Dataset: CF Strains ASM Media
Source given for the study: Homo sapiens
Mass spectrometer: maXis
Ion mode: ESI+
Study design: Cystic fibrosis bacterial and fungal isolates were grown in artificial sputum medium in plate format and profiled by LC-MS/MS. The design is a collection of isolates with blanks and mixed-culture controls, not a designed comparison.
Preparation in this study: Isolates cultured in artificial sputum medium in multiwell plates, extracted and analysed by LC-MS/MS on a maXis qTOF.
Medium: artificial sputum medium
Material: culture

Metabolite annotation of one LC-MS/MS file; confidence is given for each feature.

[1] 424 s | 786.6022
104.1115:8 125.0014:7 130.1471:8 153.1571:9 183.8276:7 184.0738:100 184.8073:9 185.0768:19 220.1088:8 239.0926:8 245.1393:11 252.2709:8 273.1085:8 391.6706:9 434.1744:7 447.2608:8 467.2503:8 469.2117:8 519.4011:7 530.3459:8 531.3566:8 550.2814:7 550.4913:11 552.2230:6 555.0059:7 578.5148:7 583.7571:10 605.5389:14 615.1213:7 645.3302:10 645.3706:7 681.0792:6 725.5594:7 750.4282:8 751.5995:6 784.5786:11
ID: [M+H]+ of PC 36:2, C44H84NO8P (rule-based lipid annotation). Sum composition; the individual chains are not resolved.
Annotated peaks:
- m/z 578.5148 C36H68NO4+
- m/z 519.4011 C32H55O5+
- m/z 273.1085 C9H22O7P+
- m/z 245.1393 C12H21O5+
- m/z 239.0926 C12H15O5+
- m/z 220.1088 C9H19NO3P+
- m/z 184.0738 C5H15NO4P+

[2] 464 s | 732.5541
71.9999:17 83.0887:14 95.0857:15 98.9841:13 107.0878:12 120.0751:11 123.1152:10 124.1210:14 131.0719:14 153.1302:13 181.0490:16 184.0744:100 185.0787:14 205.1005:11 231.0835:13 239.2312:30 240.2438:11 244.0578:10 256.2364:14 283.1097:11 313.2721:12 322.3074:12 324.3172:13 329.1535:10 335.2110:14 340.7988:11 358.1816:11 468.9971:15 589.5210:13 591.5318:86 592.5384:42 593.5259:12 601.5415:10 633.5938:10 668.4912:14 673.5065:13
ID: Ion formula C40H79NO8P+; adduct and structure open. Likely class: Glycerophospholipids. Estimated probability 0.99.
Annotated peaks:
- m/z 593.5259 C34H74O5P+
- m/z 592.5384 C34H75NO4P+
- m/z 591.5318 C38H71O4+
- m/z 589.5210 C38H69O4+
- m/z 313.2721 C19H37O3+
- m/z 244.0578 C6H15NO7P+
- m/z 181.0490 C9H9O4+
- m/z 98.9841 H4O4P+
- m/z 95.0857 C7H11+

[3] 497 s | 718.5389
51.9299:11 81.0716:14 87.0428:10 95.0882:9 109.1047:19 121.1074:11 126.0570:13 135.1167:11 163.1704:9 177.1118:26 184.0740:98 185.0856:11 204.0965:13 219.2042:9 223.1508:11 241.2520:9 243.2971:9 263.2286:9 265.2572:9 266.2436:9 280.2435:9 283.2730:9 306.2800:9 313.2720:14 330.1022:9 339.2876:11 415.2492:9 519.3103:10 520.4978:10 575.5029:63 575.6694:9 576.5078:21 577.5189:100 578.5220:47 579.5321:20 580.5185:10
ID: Ion formula C39H77NO8P+; adduct and structure open. Likely class: Glycerophospholipids. Estimated probability 0.99.
Annotated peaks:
- m/z 579.5321 C37H71O4+
- m/z 577.5189 C37H69O4+
- m/z 575.5029 C37H67O4+
- m/z 519.3103 C26H48O8P+
- m/z 339.2876 C21H39O3+
- m/z 313.2720 C19H37O3+
- m/z 306.2800 C20H36NO+
- m/z 241.2520 C16H33O+
- m/z 184.0740 C5H15NO4P+
- m/z 135.1167 C10H15+
- m/z 87.0428 C4H7O2+

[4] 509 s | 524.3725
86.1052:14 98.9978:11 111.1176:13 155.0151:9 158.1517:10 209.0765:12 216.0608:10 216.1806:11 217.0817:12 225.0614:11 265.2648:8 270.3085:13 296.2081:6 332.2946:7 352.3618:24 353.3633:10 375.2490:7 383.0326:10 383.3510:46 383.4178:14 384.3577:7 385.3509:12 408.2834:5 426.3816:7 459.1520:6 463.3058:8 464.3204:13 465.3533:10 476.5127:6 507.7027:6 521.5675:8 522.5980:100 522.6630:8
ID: Fragments are those of a lysophosphatidylethanolamine. Mass fits LPE 21:0, C26H54NO7P, as [M+H]+.
Annotated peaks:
- m/z 383.3510 C24H47O3+
- m/z 217.0817 C6H18O6P+
- m/z 111.1176 C8H15+
